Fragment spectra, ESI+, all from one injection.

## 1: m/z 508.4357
strong (>30%): 139.075 [C8H11O2+] 127.075 [C7H11O2+] 347.331 [C24H43O+]
medium (5-30%): 319.300 [C22H39O+] 177.091 [C11H13O2+] 417.373 [C28H49O2+] 445.368 [C29H49O3+] 71.085 [C5H11+] 95.085 [C7H11+] 81.070 [C6H9+] 69.070 [C5H9+] 123.080 [C8H11O+] 125.060 [C7H9O2+] 85.101 [C6H13+] 83.085 [C6H11+] 373.310 167.070 [C9H11O3+] 301.290 [C22H37+] 97.101 [C7H13+] 109.065 [C7H9O+] 109.101 [C8H13+] 463.379 [C29H51O4+]
ID: Ion formula probably C31H58NO4+. Confidence 0.74. Retention 1017 s.

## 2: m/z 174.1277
strong (>30%): 132.081 [C9H10N+] 118.065 [C8H8N+] 174.128 [C12H16N+ precursor] 144.081 [C10H10N+]
medium (5-30%): 145.088 [C10H11N+•] 159.104 [C11H13N+•] 106.065 [C7H8N+] 158.096 [C11H12N+] 91.054 [C7H7+] 117.057 [C8H7N+•] 57.070 [C4H9+] 131.073 [C9H9N+•] 130.065 [C9H8N+] 79.054 [C6H7+] 146.097 [C10H12N+] 67.054 81.070 55.054
weak (<5%): 86.060 142.077 115.054 [C9H7+] 120.081 [C8H10N+]
ID: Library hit: 2,2,4-Trimethyl-1,2-dihydroquinoline; C12H15N; [M+H]+; CC1=CC(C)(C)Nc2ccccc21. Retention 988 s.

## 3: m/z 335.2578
strong (>30%): 81.070 [C6H9+] 67.054 [C5H7+] 95.085 [C7H11+] 93.070 [C7H9+] 79.054 [C6H7+]
medium (5-30%): 109.101 [C8H13+] 107.085 [C8H11+] 91.054 [C7H7+] 121.101 [C9H13+] 135.117 [C10H15+] 105.069 [C8H9+] 69.070 [C5H9+] 119.085 [C9H11+] 131.086 [C10H11+] 145.102 [C11H13+] 133.101 [C10H13+] 123.117 [C9H15+] 95.049 [C6H7O+] 147.117 [C11H15+] 159.117 [C12H15+] 117.069 [C9H9+] 83.085 [C6H11+]
ID: Ion formula C21H35O3+; adduct and structure open. Confidence 1.00. Retention 1007 s.

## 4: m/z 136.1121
strong (>30%): 136.112 [C9H14N+ precursor] 121.089 [C8H11N+•]
medium (5-30%): 67.054 [C5H7+]
weak (<5%): 120.081 [C8H10N+] 91.054 [C7H7+] 55.054 [C4H7+] 109.076 93.070 [C7H9+] 95.085 108.081 107.073 93.057 79.054 95.049 134.097 68.049 94.065 55.018 106.065 109.010 133.926 64.906
ID: Ion formula C9H14N+; adduct and structure open. Confidence 1.00. Retention 1014 s.

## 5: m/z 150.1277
strong (>30%): 150.128 [C10H16N+ precursor] 135.104 [C9H13N+•]
medium (5-30%): 121.089 [C8H11N+•]
weak (<5%): 134.097 [C9H12N+] 119.015 122.060 94.065 107.072 71.024 79.054
ID: Ion formula C10H16N+; adduct and structure open. Confidence 1.00. Retention 975 s.

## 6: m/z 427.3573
strong (>30%): 165.091 [C10H13O2+]
medium (5-30%): 69.070 [C5H9+] 205.122 [C13H17O2+] 83.085 [C6H11+] 191.106 [C12H15O2+] 177.091 [C11H13O2+] 95.085 [C7H11+] 203.107 [C13H15O2+] 81.069 [C6H9+] 149.096 [C10H13O+] 163.111 [C11H15O+]
weak (<5%): 97.101 109.101 137.096 189.128 175.111 89.060 289.215 199.110 151.075 67.054 121.101
ID: Ion formula C29H47O2+; adduct and structure open. Confidence 0.99. Retention 974 s.

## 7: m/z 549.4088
strong (>30%): 133.101 [C10H13+] 119.085 [C9H11+] 145.101 [C11H13+] 135.117 [C10H15+] 121.101 [C9H13+] 107.085 [C8H11+] 157.101 [C12H13+] 159.117 [C12H15+] 109.101 [C8H13+] 105.070 [C8H9+] 173.133 [C13H17+] 95.085 [C7H11+] 171.117 [C13H15+] 93.070 [C7H9+] 197.133 [C15H17+] 169.101 [C13H13+] 147.117 [C11H15+]
medium (5-30%): 81.070 [C6H9+] 175.148 [C13H19+] 209.133 [C16H17+] 211.148 [C16H19+] 183.117 [C14H15+]
ID: Ion formula probably C40H53O+. Confidence 0.66. Retention 1007 s.

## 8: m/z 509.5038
strong (>30%): 254.248 [C16H32NO+] 282.280
medium (5-30%): 253.264 [C16H33N2+] 281.296 271.275 [C16H35N2O+] 226.217 [C14H28NO+] 310.311 [C20H40NO+] 299.306
weak (<5%): 139.075 127.075 225.233 309.327 243.243 128.078
ID: C32H65N2O2+; most likely C32H64N2O2 as [M+H]+. No structure assigned. Likely class: Fatty Acyls. Confidence 0.94. Retention 1019 s.
Ranked candidates for C32H64N2O2 [M+H]+: 50% N-[2-(tetradecanoylamino)ethyl]hexadecanamide, CCCCCCCCCCCCCCCC(=O)NCCNC(=O)CCCCCCCCCCCCC; 50% something else

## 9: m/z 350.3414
strong (>30%): 350.341 [C23H44NO+ precursor] 81.069 [C6H9+] 69.069 [C5H9+] 95.085 [C7H11+] 71.085 [C5H11+] 83.085 [C6H11+] 67.054 [C5H7+]
medium (5-30%): 81.033 [C5H5O+] 109.101 [C8H13+] 89.059 97.101 [C7H13+] 280.263 [C18H34NO+] 95.049 [C6H7O+] 98.060 [C5H8NO+] 88.112 [C5H14N+] 79.054 [C6H7+] 168.138 [C10H18NO+] 107.085 [C8H11+] 93.069 [C7H9+] 133.102 [C10H13+] 123.116 [C9H15+] 112.075 [C6H10NO+]
ID: Ion formula probably C23H44NO+. This ion alone may not settle the call. Confidence 0.54. Retention 998 s.

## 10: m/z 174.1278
strong (>30%): 132.081 [C9H10N+] 118.065 [C8H8N+] 174.128 [C12H16N+ precursor] 144.081 [C10H10N+]
medium (5-30%): 145.089 [C10H11N+•] 106.065 [C7H8N+] 159.104 [C11H13N+•] 91.054 [C7H7+] 117.057 [C8H7N+•] 158.096 [C11H12N+] 131.073 [C9H9N+•] 57.070 [C4H9+] 130.065 [C9H8N+] 81.070 146.096 [C10H12N+]
weak (<5%): 79.054 [C6H7+] 55.054 142.078 149.812 120.080 [C8H10N+] 67.054 105.070 [C8H9+]
ID: [M+H]+, C12H15N, N1c2ccccc2C(C)=CC1(C)C, 2,2,4-Trimethyl-1,2-dihydroquinoline [level 2]. Retention 967 s.

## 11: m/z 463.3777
strong (>30%): 139.075 [C8H11O2+] 127.075 [C7H11O2+]
medium (5-30%): 71.085 [C5H11+] 177.091 [C11H13O2+] 125.060 [C7H9O2+] 69.070 [C5H9+] 123.080 [C8H11O+] 81.070 [C6H9+] 95.085 [C7H11+] 83.085 [C6H11+] 347.332 97.101 [C7H13+] 85.101 [C6H13+] 109.065 [C7H9O+] 151.075 [C9H11O2+] 109.101 [C8H13+] 111.117 [C8H15+] 417.374 319.300 [C22H39O+] 99.044 [C5H7O2+]
weak (<5%): 97.064 [C6H9O+] 137.060 [C8H9O2+]
ID: C29H51O4+; most likely C29H50O4 as [M+H]+. No structure assigned. Confidence 0.86. Retention 1012 s.
Ranked candidates for C29H50O4 [M+H]+: 15% Alpha-Tocospiro A, CC(=O)C1(O)C(C)=C(C)C(=O)C12CCC(C)(CCCC(C)CCCC(C)CCCC(C)C)O2; 9% CC(=O)C12OC(C)(CCCC(C)CCCC(C)CCCC(C)C)CCC1(O)C(=O)C(C)=C2C; 5% CC1=C(CCC(C)(O)CCCC(C)CCCC(C)CCCC(C)C)C(=O)C2(C)OC2(C)C1=O; 4% CC1=C(C)C(=O)C2(C)OC(C)(CCCC(C)CCCC(C)CCCC(C)C)CCC2(O)C1=O; 4% CC1=C(C)C(=O)C2(CCC(C)(O)CCCC(C)CCCC(C)CCCC(C)C)OC2(C)C1=O; 63% something else

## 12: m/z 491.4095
strong (>30%): 139.075 [C8H11O2+] 127.075 [C7H11O2+]
medium (5-30%): 154.123 83.085 [C6H11+] 69.070 [C5H9+] 81.070 [C6H9+] 125.059 [C7H9O2+] 417.377 171.149 347.331 [C24H43O+] 123.080 [C8H11O+] 95.085 [C7H11+] 177.092 71.085 [C5H11+] 109.064 [C7H9O+] 85.101 [C6H13+] 97.101 [C7H13+] 319.300 [C22H39O+] 123.117 [C9H15+] 167.071 [C9H11O3+]
weak (<5%): 250.828 189.784
ID: Ion formula C31H55O4+; adduct and structure open. Confidence 0.96. Retention 1016 s.

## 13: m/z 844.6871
strong (>30%): 262.253 [C18H32N+] 280.264 [C18H34NO+] 298.274 [C18H36NO2+] 664.622 [C42H82NO4+]
medium (5-30%): 646.611 [C42H80NO3+] 263.237 [C18H31O+] 245.227 [C18H29+] 250.253 [C17H32N+] 119.085 [C9H11+] 95.085 [C7H11+] 133.101 [C10H13+] 121.101 [C9H13+] 384.383 [C24H50NO2+] 135.117 [C10H15+]
weak (<5%): 628.600 316.285 [C18H38NO3+] 268.264 [C17H34NO+] 91.054 [C7H7+] 107.085 [C8H11+] 147.117 [C11H15+] 109.101 [C8H13+] 184.073
ID: C48H94NO10+; most likely C48H93NO10 as [M+H]+. No structure assigned. Confidence 0.92. Retention 1014 s.

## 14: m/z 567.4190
strong (>30%): 119.085 [C9H11+] 145.101 [C11H13+] 133.101 [C10H13+] 121.101 [C9H13+] 105.070 [C8H9+] 147.117 [C11H15+] 107.085 [C8H11+] 93.070 [C7H9+] 157.101 [C12H13+] 109.101 [C8H13+] 159.117 [C12H15+] 81.070 [C6H9+] 95.085 [C7H11+] 135.117 [C10H15+] 197.132 [C15H17+] 171.117 [C13H15+]
medium (5-30%): 173.133 [C13H17+] 143.085 [C11H11+] 131.086 [C10H11+] 175.148 [C13H19+] 209.133 [C16H17+] 211.148 [C16H19+]
ID: Ion formula C40H55O2+; adduct and structure open. Likely class: Prenol lipids. Confidence 1.00. Retention 987 s.

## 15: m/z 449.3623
strong (>30%): 125.060 [C7H9O2+] 99.044 [C5H7O2+] 163.075 [C10H11O2+] 95.085 [C7H11+] 403.359 69.070 [C5H9+] 81.070 [C6H9+] 113.059 [C6H9O2+] 83.085 [C6H11+] 109.101 [C8H13+] 71.085 [C5H11+] 97.101 [C7H13+] 111.044 [C6H7O2+] 105.070 [C8H9+]
medium (5-30%): 123.080 [C8H11O+] 109.065 [C7H9O+] 137.060 [C8H9O2+] 151.075 [C9H11O2+] 179.107 [C11H15O2+] 85.101 [C6H13+] 67.054 [C5H7+] 165.091 [C10H13O2+]
ID: Ion formula probably C28H49O4+. Confidence 0.80. Retention 1002 s.

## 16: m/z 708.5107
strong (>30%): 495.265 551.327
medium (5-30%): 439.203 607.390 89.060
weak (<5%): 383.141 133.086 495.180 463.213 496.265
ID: No annotation. Retention 1003 s.

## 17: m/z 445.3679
strong (>30%): 165.091 [C10H13O2+]
medium (5-30%): 69.070 [C5H9+] 205.122 [C13H17O2+] 83.085 [C6H11+] 191.107 [C12H15O2+] 177.091 [C11H13O2+] 81.069 [C6H9+] 149.096 [C10H13O+] 203.107 [C13H15O2+] 163.111 [C11H15O+] 95.085 [C7H11+] 97.101 [C7H13+] 109.101 [C8H13+]
weak (<5%): 139.075 [C8H11O2+] 189.127 71.085 175.111 219.139 217.123 231.138 123.116 67.054
ID: Ion formula C29H49O3+; adduct and structure open. Likely class: Prenol lipids. Confidence 1.00. Retention 974 s.

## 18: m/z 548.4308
strong (>30%): 165.091 [C10H13O2+] 429.373 [C29H49O2+]
medium (5-30%): 163.112 [C11H15O+] 430.381 [C29H50O2+•] 205.122 [C13H17O2+] 135.080 [C9H11O+] 219.138 [C14H19O2+] 102.055 191.107 [C12H15O2+]
weak (<5%): 177.091 [C11H13O2+] 149.096 [C10H13O+] 97.101 [C7H13+] 447.383 [C29H51O3+] 83.085 175.112 81.070 95.085 233.154 235.097 201.127 111.117 401.341
ID: Ion formula C33H58NO5+; adduct and structure open. Likely class: Prenol lipids. Confidence 1.00. Retention 1019 s.

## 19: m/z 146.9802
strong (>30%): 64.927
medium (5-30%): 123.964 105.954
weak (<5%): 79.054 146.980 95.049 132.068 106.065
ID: Not annotated. Retention 1012 s.

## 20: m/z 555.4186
strong (>30%): 119.085 [C9H11+] 133.101 [C10H13+] 145.101 [C11H13+] 121.101 [C9H13+] 93.070 [C7H9+] 159.117 [C12H15+] 107.085 [C8H11+] 157.101 [C12H13+] 105.070 [C8H9+] 95.085 [C7H11+] 109.101 [C8H13+] 135.117 [C10H15+] 147.117 [C11H15+] 175.148 [C13H19+]
medium (5-30%): 81.070 [C6H9+] 197.132 [C15H17+] 173.132 [C13H17+] 209.133 [C16H17+] 131.085 [C10H11+] 171.117 [C13H15+] 211.149 169.102 [C13H13+]
ID: Ion formula C39H55O2+; adduct and structure open. Likely class: Prenol lipids. Confidence 0.98. Retention 1000 s.

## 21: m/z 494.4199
strong (>30%): 403.357 [C27H47O2+] 125.059 [C7H9O2+] 99.044 [C5H7O2+] 431.352 [C28H47O3+] 163.075 [C10H11O2+] 113.059 [C6H9O2+]
medium (5-30%): 95.085 [C7H11+] 81.069 [C6H9+] 389.341 [C26H45O2+] 301.289 [C22H37+] 109.101 [C8H13+] 69.069 [C5H9+] 413.341 [C28H45O2+] 83.085 [C6H11+] 319.299 [C22H39O+] 97.101 [C7H13+] 71.085 [C5H11+] 333.314 [C23H41O+] 449.362 [C28H49O4+] 111.044 [C6H7O2+] 153.054 [C8H9O3+] 123.080 [C8H11O+]
ID: Ion formula probably C30H56NO4+. Confidence 0.88. Retention 1002 s.

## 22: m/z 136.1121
strong (>30%): 136.112 [C9H14N+ precursor] 121.089 [C8H11N+•]
medium (5-30%): 67.054 [C5H7+]
weak (<5%): 91.054 [C7H7+] 120.081 [C8H10N+] 109.076 119.035 55.054 [C4H7+] 109.010 93.070 [C7H9+] 79.054 [C6H7+] 95.085 93.057 80.057 95.049 68.049 107.073 55.018 94.065 94.072 56.021 95.949
ID: Ion formula C9H14N+; adduct and structure open. Confidence 1.00. Retention 975 s.

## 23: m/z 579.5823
strong (>30%): 310.310 [C20H40NO+] 296.295 [C19H38NO+] 282.279 [C18H36NO+] 295.311 [C19H39N2+] 324.326 [C21H42NO+] 323.342 [C21H43N2+]
medium (5-30%): 313.321 [C19H41N2O+] 341.352 [C21H45N2O+] 309.326 [C20H41N2+]
weak (<5%): 327.334 281.293 472.377 310.269 282.244 80.066 79.076 296.264
ID: C37H75N2O2+; most likely C37H74N2O2 as [M+H]+. No structure assigned. Confidence 0.96. Retention 1009 s.

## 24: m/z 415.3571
strong (>30%): 95.085 [C7H11+] 175.112 [C12H15O+] 81.070 [C6H9+] 109.101 [C8H13+] 97.101 [C7H13+] 69.070 [C5H9+] 147.117 [C11H15+] 159.117 [C12H15+] 83.085 [C6H11+] 149.096 [C10H13O+] 145.101 [C11H13+] 123.117 [C9H15+] 107.085 [C8H11+] 157.101 [C12H13+] 135.117 [C10H15+] 119.086 [C9H11+] 121.101 [C9H13+]
medium (5-30%): 133.101 [C10H13+] 171.117 [C13H15+] 397.347 229.159 [C16H21O+] 217.159 [C15H21O+]
ID: C28H47O2+; most likely C28H46O2 as [M+H]+. No structure assigned. Confidence 0.82. Retention 1019 s.
Ranked candidates for C28H46O2 [M+H]+: 12% 7-Ketocampesterol, CC(C)C(C)CCC(C)C1CCC2C3C(=O)C=C4CC(O)CCC4(C)C3CCC12C; 10% CC(C)C(C)CCC(C)C1CCC2C3C(C=O)=C4CC(O)CCC4(C)C3CCC12C; 4% 5a-Campestan-3,6-dion, CC(C)C(C)CCC(C)C1CCC2C3CC(=O)C4CC(=O)CCC4(C)C3CCC12C; 4% CCC(CCCC1CCC2C3C(=O)C=C4CC(O)CCC4(C)C3CCC12C)C(C)C; 3% CC(CCCC(C)(C)C)C1CCC2C3C(=O)C=C4CC(O)CCC4(C)C3CCC12C; 67% something else

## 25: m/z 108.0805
strong (>30%): 108.081 [C7H10N+ precursor]
medium (5-30%): 67.054 [C5H7+] 65.038 [C5H5+] 93.057 [C6H7N+•]
weak (<5%): 92.049 [C6H6N+] 79.054 [C6H7+] 80.049 [C5H6N+] 81.070 [C6H9+]
ID: Ion formula C7H10N+; adduct and structure open. Confidence 1.00. Retention 976 s.

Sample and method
Sample origin: Piper
Acquired on: Orbitrap ID-X
Preparation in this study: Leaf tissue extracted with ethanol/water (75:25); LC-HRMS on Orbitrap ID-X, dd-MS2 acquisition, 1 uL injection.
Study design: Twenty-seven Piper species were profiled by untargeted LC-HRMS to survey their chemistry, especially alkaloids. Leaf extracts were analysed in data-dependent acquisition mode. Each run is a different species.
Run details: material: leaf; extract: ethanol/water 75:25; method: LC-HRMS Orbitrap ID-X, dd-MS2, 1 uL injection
Data set: Piper Plants LC-HRMS Screening
